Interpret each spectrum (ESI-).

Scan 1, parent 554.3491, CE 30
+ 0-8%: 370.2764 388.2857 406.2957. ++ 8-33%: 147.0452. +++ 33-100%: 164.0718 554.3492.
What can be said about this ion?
Level 2: Phe-CA | C33H49NO6 | [M-H]- | CC(CCC(=O)NC(Cc1ccccc1)C(=O)O)C1CCC2C3C(O)CC4CC(O)CCC4(C)C3CC(O)C12C Alternative with the same formula: Phe-gMCA (CC(CCC(=O)NC(Cc1ccccc1)C(=O)O)C1CCC2C3C(O)C(O)C4CC(O)CCC4(C)C3CCC12C). tR 750 s.
Fragment ions: 554.3492 C33H48NO6- (precursor); 406.2957 C24H40NO4-; 388.2857 C24H38NO3-; 370.2764 C24H36NO2-; 164.0718 C9H10NO2-; 147.0452 C9H7O2-

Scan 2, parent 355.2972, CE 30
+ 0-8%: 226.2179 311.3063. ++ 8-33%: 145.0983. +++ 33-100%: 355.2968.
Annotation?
Ion C20H39N2O3-, likely [M-H]- of C20H40N2O3; structure open. Class: Carboxylic acids and derivatives. tR 748 s.
Ranked candidates for C20H40N2O3 [M-H]-: N6-myristoyl lysine, CCCCCCCCCCCCCC(=O)NCCCCC(N)C(=O)O, p=0.16; Lys-C14:0, CCCCCCCCCCCCCC(=O)NC(CCCCN)C(=O)O, p=0.09; other, p=0.75
Fragment ions: 355.2968 C20H39N2O3- (precursor); 311.3063 C19H39N2O- (CO2 lost); 226.2179 C14H28NO-; 145.0983 C6H13N2O2-

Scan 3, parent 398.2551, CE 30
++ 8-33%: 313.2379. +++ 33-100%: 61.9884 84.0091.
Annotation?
Formula only (level 4): ion C21H36NO6-; adduct uncertain. tR 765 s.
Fragment ions: 313.2379 C18H33O4- (C3H3NO2 lost); 84.0091 C3H2NO2-

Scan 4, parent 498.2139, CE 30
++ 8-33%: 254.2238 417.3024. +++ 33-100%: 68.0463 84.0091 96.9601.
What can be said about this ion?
No confident match or formula. tR 764 s.

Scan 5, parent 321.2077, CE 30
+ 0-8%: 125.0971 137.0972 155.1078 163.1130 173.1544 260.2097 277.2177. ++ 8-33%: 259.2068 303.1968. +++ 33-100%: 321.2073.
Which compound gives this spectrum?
Ion C19H29O4-, likely [M-H]- of C19H30O4; structure open. tR 750 s.
Fragment ions: 321.2073 C19H29O4- (precursor); 303.1968 C19H27O3- (H2O lost); 277.2177 C18H29O2- (CO2 lost); 259.2068 C18H27O- (CH2O3 lost); 173.1544 C10H21O2-; 163.1130 C11H15O-; 155.1078 C9H15O2-; 137.0972 C9H13O-; 125.0971 C8H13O-

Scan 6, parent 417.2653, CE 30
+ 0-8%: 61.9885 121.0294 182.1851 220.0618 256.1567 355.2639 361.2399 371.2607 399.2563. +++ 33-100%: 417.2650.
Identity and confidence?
The ion is C25H37O5-. tR 741 s.
Fragment ions: 417.2650 C25H37O5- (precursor); 371.2607 C24H35O3- (CH2O2 lost); 361.2399 C22H33O4- (C3H4O lost); 355.2639 C24H35O2- (CH2O3 lost); 121.0294 C7H5O2-

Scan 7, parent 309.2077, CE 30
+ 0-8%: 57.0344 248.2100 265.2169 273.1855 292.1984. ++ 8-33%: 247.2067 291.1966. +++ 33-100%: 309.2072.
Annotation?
Ion C18H29O4-, likely [M-H]- of C18H30O4; structure open. tR 779 s.
Fragment ions: 309.2072 C18H29O4- (precursor); 291.1966 C18H27O3- (H2O lost); 273.1855 C18H25O2- (2 H2O lost); 265.2169 C17H29O2- (CO2 lost); 247.2067 C17H27O- (CH2O3 lost); 57.0344 C3H5O-

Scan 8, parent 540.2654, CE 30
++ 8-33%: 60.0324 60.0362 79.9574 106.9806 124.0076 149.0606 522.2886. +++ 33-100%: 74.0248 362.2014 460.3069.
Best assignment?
Ion C27H42NO8S-, likely [M-H]- of C27H43NO8S; structure open. Class: Carboxylic acids and derivatives. tR 770 s.
Fragment ions: 460.3069 C27H42NO5- (SO3 lost); 362.2014 C17H32NO5S-; 149.0606 C9H9O2-; 124.0076 C2H6NO3S-; 106.9806 C2H3O3S-; 74.0248 C2H4NO2-

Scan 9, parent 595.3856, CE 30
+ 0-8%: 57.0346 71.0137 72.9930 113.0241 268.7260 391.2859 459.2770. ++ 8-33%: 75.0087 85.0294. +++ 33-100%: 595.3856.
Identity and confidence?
Ion C33H55O9-, likely [M-H]- of C33H56O9; structure open. tR 786 s.
Fragment ions: 595.3856 C33H55O9- (precursor); 391.2859 C24H39O4-; 113.0241 C5H5O3-; 85.0294 C4H5O2-; 75.0087 C2H3O3-; 72.9930 C2HO3-; 71.0137 C3H3O2-; 57.0346 C3H5O-

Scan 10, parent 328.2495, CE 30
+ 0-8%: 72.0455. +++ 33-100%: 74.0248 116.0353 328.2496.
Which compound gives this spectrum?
The ion is C18H34NO4-. Class: Carboxylic acids and derivatives. tR 812 s.
Fragment ions: 328.2496 C18H34NO4- (precursor); 116.0353 C4H6NO3-; 74.0248 C2H4NO2-; 72.0455 C3H6NO-

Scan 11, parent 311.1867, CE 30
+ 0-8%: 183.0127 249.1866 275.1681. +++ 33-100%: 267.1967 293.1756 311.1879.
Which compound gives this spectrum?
Ion C17H27O5-, likely [M-H]- of C17H28O5; structure open. tR 733 s.
Ranked candidates for C17H28O5 [M-H]-: 11-(2-hydroxy-3,4-dimethyl-5-oxofuran-2-yl)undecanoic acid, CC1=C(C)C(O)(CCCCCCCCCCC(=O)O)OC1=O, p=0.35; other, p=0.65
Fragment ions: 311.1879 C17H27O5- (precursor); 293.1756 C17H25O4- (H2O lost); 267.1967 C16H27O3- (CO2 lost); 249.1866 C16H25O2- (CH2O3 lost)

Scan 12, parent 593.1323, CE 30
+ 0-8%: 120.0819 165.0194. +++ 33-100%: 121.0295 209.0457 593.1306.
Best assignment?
Ion C30H25O13-, likely [M-H]- of C30H26O13; structure open. tR 742 s.
Ranked candidates for C30H26O13 [M-H]-: O=C(O)c1ccc(C(=O)OCCOC(=O)c2ccc(C(=O)OCCOC(=O)c3ccc(C(=O)OCCO)cc3)cc2)cc1, p=0.29; other, p=0.71
Fragment ions: 593.1306 C30H25O13- (precursor); 209.0457 C10H9O5-; 165.0194 C8H5O4-; 121.0295 C7H5O2-

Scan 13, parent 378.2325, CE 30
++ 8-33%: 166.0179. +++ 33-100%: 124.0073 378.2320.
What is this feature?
Ion C18H36NO5S-, likely [M-H]- of C18H37NO5S; structure open. Class: Fatty Acyls. tR 803 s.
Ranked candidates for C18H37NO5S [M-H]-: CCCCCCCCCCCCCC(O)CC(=O)NCCS(=O)(=O)O (in silico), p=0.23; other, p=0.77
Fragment ions: 378.2320 C18H36NO5S- (precursor); 166.0179 C4H8NO4S-; 124.0073 C2H6NO3S-

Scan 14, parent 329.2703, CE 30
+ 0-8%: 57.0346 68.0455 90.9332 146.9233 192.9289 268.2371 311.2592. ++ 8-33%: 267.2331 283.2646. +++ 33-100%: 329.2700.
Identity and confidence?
The ion is C19H37O4-. Class: Fatty Acyls. tR 791 s.
Fragment ions: 329.2700 C19H37O4- (precursor); 311.2592 C19H35O3- (H2O lost); 283.2646 C18H35O2- (CH2O2 lost); 267.2331 C17H31O2- (C2H6O2 lost); 57.0346 C3H5O-

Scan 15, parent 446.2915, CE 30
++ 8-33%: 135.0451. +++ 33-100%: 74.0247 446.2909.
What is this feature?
Ion C26H40NO5-, likely [M-H]- of C26H41NO5; structure open. tR 800 s.
Fragment ions: 446.2909 C26H40NO5- (precursor); 135.0451 C8H7O2-; 74.0247 C2H4NO2-

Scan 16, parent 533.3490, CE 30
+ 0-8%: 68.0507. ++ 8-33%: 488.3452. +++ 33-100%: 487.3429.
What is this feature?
The ion is C31H49O7-. Class: Prenol lipids. tR 745 s.
Fragment ions: 487.3429 C30H47O5- (CH2O2 lost)

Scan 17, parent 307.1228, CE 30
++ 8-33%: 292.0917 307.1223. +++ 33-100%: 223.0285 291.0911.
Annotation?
Formula C13H24O6S ([M-H]-), rings plus double bonds: 2. No structure assigned. tR 813 s.
Fragment ions: 307.1223 C13H23O6S- (precursor); 291.0911 C12H19O6S- (CH4 lost); 223.0285 C7H11O6S- (C6H12 lost)

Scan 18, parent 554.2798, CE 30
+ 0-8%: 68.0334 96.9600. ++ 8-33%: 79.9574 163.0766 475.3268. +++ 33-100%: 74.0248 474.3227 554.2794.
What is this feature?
Formula C28H45NO8S ([M-H]-), rings plus double bonds: 7. No structure assigned. tR 780 s.
Fragment ions: 554.2794 C28H44NO8S- (precursor); 474.3227 C28H44NO5- (SO3 lost); 163.0766 C10H11O2-; 96.9600 HO4S-; 74.0248 C2H4NO2-

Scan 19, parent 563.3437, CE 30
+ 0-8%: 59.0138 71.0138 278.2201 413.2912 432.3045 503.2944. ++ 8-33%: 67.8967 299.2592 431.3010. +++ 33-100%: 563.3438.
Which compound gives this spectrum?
Ion C28H51O11-, likely [M-H]- of C28H52O11; structure open. tR 767 s.
Fragment ions: 563.3438 C28H51O11- (precursor); 431.3010 C23H43O7-; 413.2912 C23H41O6-; 299.2592 C18H35O3-; 71.0138 C3H3O2-; 59.0138 C2H3O2-

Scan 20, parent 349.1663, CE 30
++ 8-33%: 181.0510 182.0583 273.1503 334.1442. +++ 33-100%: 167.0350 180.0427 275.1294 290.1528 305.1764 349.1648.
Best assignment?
The ion is C19H25O6-. Class: Prenol lipids. tR 762 s.
Fragment ions: 349.1648 C19H25O6- (precursor); 305.1764 C18H25O4- (CO2 lost); 290.1528 C17H22O4-•; 275.1294 C16H19O4- (C3H6O2 lost); 273.1503 C17H21O3- (C2H4O3 lost); 182.0583 C9H10O4-•; 181.0510 C9H9O4-; 180.0427 C9H8O4-•; 167.0350 C8H7O4-

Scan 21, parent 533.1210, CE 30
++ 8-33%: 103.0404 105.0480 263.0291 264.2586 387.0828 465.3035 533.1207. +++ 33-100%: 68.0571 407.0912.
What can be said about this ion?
Unassigned. tR 787 s.

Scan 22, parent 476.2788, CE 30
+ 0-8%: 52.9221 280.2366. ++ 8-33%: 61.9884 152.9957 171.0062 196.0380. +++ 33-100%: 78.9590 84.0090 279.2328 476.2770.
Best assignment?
The ion is C23H43NO7P-. Class: Glycerophospholipids. tR 784 s.
Fragment ions: 476.2770 C23H43NO7P- (precursor); 279.2328 C18H31O2-; 196.0380 C5H11NO5P-; 171.0062 C3H8O6P-; 152.9957 C3H6O5P-; 84.0090 C3H2NO2-; 78.9590 O3P-

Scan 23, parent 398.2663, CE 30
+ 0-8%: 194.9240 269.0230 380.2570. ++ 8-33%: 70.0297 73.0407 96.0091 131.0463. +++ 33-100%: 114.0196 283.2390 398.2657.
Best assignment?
The ion is C20H36N3O5-. tR 776 s.
Fragment ions: 398.2657 C20H36N3O5- (precursor); 380.2570 C20H34N3O4- (H2O lost); 283.2390 C16H31N2O2-; 131.0463 C4H7N2O3-; 114.0196 C4H4NO3-; 96.0091 C4H2NO2-; 73.0407 C2H5N2O-; 70.0297 C3H4NO-

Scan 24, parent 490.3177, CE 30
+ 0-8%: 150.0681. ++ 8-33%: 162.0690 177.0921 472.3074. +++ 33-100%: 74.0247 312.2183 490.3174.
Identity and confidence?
Tentative composition C28H44NO6-. tR 799 s.
Fragment ions: 490.3174 C28H44NO6- (precursor); 472.3074 C28H42NO5- (H2O lost); 312.2183 C17H30NO4-; 177.0921 C11H13O2-; 162.0690 C10H10O2-•; 74.0247 C2H4NO2-

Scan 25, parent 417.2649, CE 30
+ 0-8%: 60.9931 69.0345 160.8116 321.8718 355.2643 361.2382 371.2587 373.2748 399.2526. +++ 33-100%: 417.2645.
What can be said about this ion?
The ion is C25H37O5-. tR 768 s.
Fragment ions: 417.2645 C25H37O5- (precursor); 399.2526 C25H35O4- (H2O lost); 373.2748 C24H37O3- (CO2 lost); 371.2587 C24H35O3- (CH2O2 lost); 361.2382 C22H33O4- (C3H4O lost); 355.2643 C24H35O2- (CH2O3 lost); 69.0345 C4H5O-; 60.9931 CHO3-

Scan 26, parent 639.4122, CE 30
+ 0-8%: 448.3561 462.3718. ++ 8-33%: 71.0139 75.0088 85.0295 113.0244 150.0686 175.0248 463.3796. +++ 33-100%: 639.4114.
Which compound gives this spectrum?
The ion is C35H59O10-. tR 770 s.
Fragment ions: 639.4114 C35H59O10- (precursor); 463.3796 C29H51O4-; 462.3718 C29H50O4-•; 448.3561 C28H48O4-•; 175.0248 C6H7O6-; 150.0686 C9H10O2-•; 113.0244 C5H5O3-; 85.0295 C4H5O2-; 75.0088 C2H3O3-; 71.0139 C3H3O2-

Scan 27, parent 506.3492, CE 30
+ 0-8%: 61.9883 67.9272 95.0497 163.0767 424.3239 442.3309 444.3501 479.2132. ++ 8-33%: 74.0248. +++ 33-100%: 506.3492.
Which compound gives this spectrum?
Ion C29H48NO6-, likely [M-H]- of C29H49NO6; structure open. tR 750 s.
Fragment ions: 506.3492 C29H48NO6- (precursor); 444.3501 C28H46NO3- (CH2O3 lost); 442.3309 C28H44NO3- (CH2O2 + H2O lost); 424.3239 C28H42NO2- (CH6O4 lost); 163.0767 C10H11O2-; 95.0497 C6H7O-; 74.0248 C2H4NO2-

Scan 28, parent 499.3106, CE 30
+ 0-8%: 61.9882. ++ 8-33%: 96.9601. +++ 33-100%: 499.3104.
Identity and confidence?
Ion C27H47O6S-, likely [M-H]- of C27H48O6S; structure open. Class: Steroids and steroid derivatives. tR 792 s.
Ranked candidates for C27H48O6S [M-H]-: CC(C)CCCC(C)C1CCC2C3CC(O)C4(O)CC(OS(=O)(=O)O)CCC4(C)C3CCC12C, p=0.18; CC(C)C(CCC(C)C1CCC2C3C(O)CC4CC(O)CCC4(C)C3CCC12C)OS(=O)(=O)O, p=0.11; CC(CCC(O)(OS(=O)(=O)O)C(C)C)C1CCC2C3C(O)CC4CCCCC4(C)C3CCC12C, p=0.06; other, p=0.65
Fragment ions: 499.3104 C27H47O6S- (precursor); 96.9601 HO4S-

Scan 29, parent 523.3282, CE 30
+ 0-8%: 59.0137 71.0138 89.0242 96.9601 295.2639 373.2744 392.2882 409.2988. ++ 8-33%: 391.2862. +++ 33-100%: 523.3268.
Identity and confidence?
The ion is C29H47O8-. tR 742 s.
Fragment ions: 523.3268 C29H47O8- (precursor); 391.2862 C24H39O4-; 373.2744 C24H37O3-; 295.2639 C19H35O2-; 89.0242 C3H5O3-; 71.0138 C3H3O2-; 59.0137 C2H3O2-

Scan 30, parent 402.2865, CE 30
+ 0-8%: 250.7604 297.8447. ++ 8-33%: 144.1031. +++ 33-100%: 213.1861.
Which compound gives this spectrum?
The ion is C21H40NO6-. Class: Fatty Acyls. tR 747 s.
Fragment ions: 213.1861 C13H25O2-; 144.1031 C7H14NO2-

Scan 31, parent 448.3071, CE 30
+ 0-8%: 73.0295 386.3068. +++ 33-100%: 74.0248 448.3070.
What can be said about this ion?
The ion is C26H42NO5-. Class: Steroids and steroid derivatives. tR 735 s.
Fragment ions: 448.3070 C26H42NO5- (precursor); 386.3068 C25H40NO2- (CH2O3 lost); 74.0248 C2H4NO2-; 73.0295 C3H5O2-

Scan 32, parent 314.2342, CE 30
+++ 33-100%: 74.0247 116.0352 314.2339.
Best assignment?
Ion C17H32NO4-, likely [M-H]- of C17H33NO4; structure open. Class: Carboxylic acids and derivatives. tR 796 s.
Ranked candidates for C17H33NO4 [M-H]-: CCCCCCCCCCCCC(O)CC(=O)NCC(=O)O (in silico), p=0.08; other, p=0.92
Fragment ions: 314.2339 C17H32NO4- (precursor); 116.0352 C4H6NO3-; 74.0247 C2H4NO2-

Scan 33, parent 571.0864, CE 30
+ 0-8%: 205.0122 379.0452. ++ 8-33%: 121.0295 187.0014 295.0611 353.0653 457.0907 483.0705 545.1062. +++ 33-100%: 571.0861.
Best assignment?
The ion is C28H20NaO12-. This ion alone may not settle the call. tR 741 s.
Fragment ions: 571.0861 C28H20NaO12- (precursor); 457.0907 C24H18NaO8-; 295.0611 C17H11O5-; 205.0122 C8H6NaO5-; 121.0295 C7H5O2-

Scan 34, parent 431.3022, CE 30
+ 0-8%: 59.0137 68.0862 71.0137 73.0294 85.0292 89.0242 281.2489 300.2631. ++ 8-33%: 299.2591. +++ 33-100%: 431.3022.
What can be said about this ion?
Ion C23H43O7-, likely [M-H]- of C23H44O7; structure open. tR 787 s.
Fragment ions: 431.3022 C23H43O7- (precursor); 299.2591 C18H35O3-; 281.2489 C18H33O2-; 89.0242 C3H5O3-; 85.0292 C4H5O2-; 73.0294 C3H5O2-; 71.0137 C3H3O2-; 59.0137 C2H3O2-

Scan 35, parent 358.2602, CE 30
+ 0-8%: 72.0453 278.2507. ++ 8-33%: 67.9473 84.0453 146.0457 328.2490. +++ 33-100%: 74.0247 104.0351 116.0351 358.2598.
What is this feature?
Ion C19H36NO5-, likely [M-H]- of C19H37NO5; structure open. Class: Carboxylic acids and derivatives. tR 801 s.
Ranked candidates for C19H37NO5 [M-H]-: 3-hydroxyhexadecanoyl serine, CCCCCCCCCCCCCC(O)CC(=O)NC(CO)C(=O)O (in silico), p=0.17; other, p=0.83
Fragment ions: 358.2598 C19H36NO5- (precursor); 328.2490 C18H34NO4- (CH2O lost); 146.0457 C5H8NO4-; 116.0351 C4H6NO3-; 104.0351 C3H6NO3-; 84.0453 C4H6NO-; 74.0247 C2H4NO2-; 72.0453 C3H6NO-

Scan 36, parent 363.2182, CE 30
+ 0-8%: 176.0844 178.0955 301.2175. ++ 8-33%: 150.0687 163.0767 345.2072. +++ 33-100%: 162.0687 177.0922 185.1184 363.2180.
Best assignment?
The ion is C21H31O5-. tR 764 s.
Fragment ions: 363.2180 C21H31O5- (precursor); 345.2072 C21H29O4- (H2O lost); 301.2175 C20H29O2- (CH2O3 lost); 185.1184 C10H17O3-; 177.0922 C11H13O2-; 163.0767 C10H11O2-; 162.0687 C10H10O2-•; 150.0687 C9H10O2-•

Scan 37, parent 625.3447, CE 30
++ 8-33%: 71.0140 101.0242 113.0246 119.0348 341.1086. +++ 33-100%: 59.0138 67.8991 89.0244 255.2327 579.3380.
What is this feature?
The ion is C29H53O14-. tR 815 s.
Fragment ions: 579.3380 C28H51O12- (CH2O2 lost); 341.1086 C12H21O11-; 255.2327 C16H31O2-; 119.0348 C4H7O4-; 113.0246 C5H5O3-; 101.0242 C4H5O3-; 89.0244 C3H5O3-; 71.0140 C3H3O2-; 59.0138 C2H3O2-

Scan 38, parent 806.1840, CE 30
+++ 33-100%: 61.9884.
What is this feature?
Not annotated. tR 811 s.

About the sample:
Acquired on: Thermo Scientific Q Exactive Plus
